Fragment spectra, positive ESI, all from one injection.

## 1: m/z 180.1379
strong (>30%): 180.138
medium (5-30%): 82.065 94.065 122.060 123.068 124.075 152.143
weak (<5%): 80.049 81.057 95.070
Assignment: The ion is C11H18NO+. Retention 11.0 min.
Assigned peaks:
m/z 180.138 precursor
m/z 152.143 C10H18N+ (CO lost)
m/z 124.075 C7H10NO+ (C4H8 lost)
m/z 123.068 C7H9NO+•
m/z 122.060 C7H8NO+ (C4H10 lost)
m/z 94.065 C6H8N+ (C5H10O lost)
m/z 82.065 C5H8N+ (C6H10O lost)
m/z 80.049 C5H6N+

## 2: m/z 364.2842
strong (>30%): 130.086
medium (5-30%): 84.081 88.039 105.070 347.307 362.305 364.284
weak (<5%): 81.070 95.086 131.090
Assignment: The ion is C22H38NO3+. Retention 11.0 min.
Assigned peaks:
m/z 364.284 precursor
m/z 130.086 C6H12NO2+
m/z 105.070 C8H9+
m/z 95.086 C7H11+
m/z 88.039 C3H6NO2+
m/z 84.081 C5H10N+
m/z 81.070 C6H9+

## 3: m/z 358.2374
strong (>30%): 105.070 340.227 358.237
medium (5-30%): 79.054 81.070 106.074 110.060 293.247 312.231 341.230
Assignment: Likely formula C22H31NO3 ([M+H]+, ion C22H32NO3+). Retention 11.0 min.
Possible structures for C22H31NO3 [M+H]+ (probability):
Songorine, C=C1C2CC3(C1O)C1CC4C5(C)CCC(O)C4(C1N(CC)C5)C3CC2=O 21%
C=C1C2CC3(C1O)C1CC4C5(C)CCC6OC5N(CC)C1C64C3CC2O 8%
other 71%
Assigned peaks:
m/z 358.237 precursor
m/z 340.227 C22H30NO2+ (H2O lost)
m/z 312.231 C21H30NO+ (CH2O2 lost)
m/z 110.060 C6H8NO+
m/z 105.070 C8H9+
m/z 81.070 C6H9+
m/z 79.054 C6H7+

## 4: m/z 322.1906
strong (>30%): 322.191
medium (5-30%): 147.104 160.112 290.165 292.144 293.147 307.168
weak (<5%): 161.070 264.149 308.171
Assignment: C20H23N3O, seen as [M+H]+. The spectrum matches Cycloprodigiosin, COC1=CC(c2ccc[nH]2)=NC1=Cc1[nH]c(C)c2c1C(C)CCC2 (MSI level 2). Retention 11.0 min.
Assigned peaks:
m/z 322.191 precursor
m/z 307.168 C19H21N3O+•
m/z 292.144 C18H18N3O+ (C2H6 lost)
m/z 290.165 C19H20N3+ (CH4O lost)
m/z 264.149 C17H18N3+ (C3H6O lost)
m/z 161.070 C9H9N2O+
m/z 160.112 C11H14N+
m/z 147.104 C10H13N+•

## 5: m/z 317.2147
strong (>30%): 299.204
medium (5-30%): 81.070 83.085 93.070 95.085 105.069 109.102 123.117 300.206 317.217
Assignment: Formula only (level 4): C17H32O3S, [M+H]+. Retention 11.0 min.
Assigned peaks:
m/z 317.217 precursor
m/z 299.204 C17H31O2S+ (H2O lost)
m/z 123.117 C9H15+
m/z 109.102 C8H13+
m/z 105.069 C8H9+
m/z 95.085 C7H11+
m/z 93.070 C7H9+
m/z 83.085 C6H11+
m/z 81.070 C6H9+

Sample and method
Species: Pseudoalteromonas
Mass spectrometer: impact II
Run details: material: bacterial culture from coral isolate; extract: dried (lyophilized) material
Tags: microbeMAAST, Burkholderia, Virbrio
MassIVE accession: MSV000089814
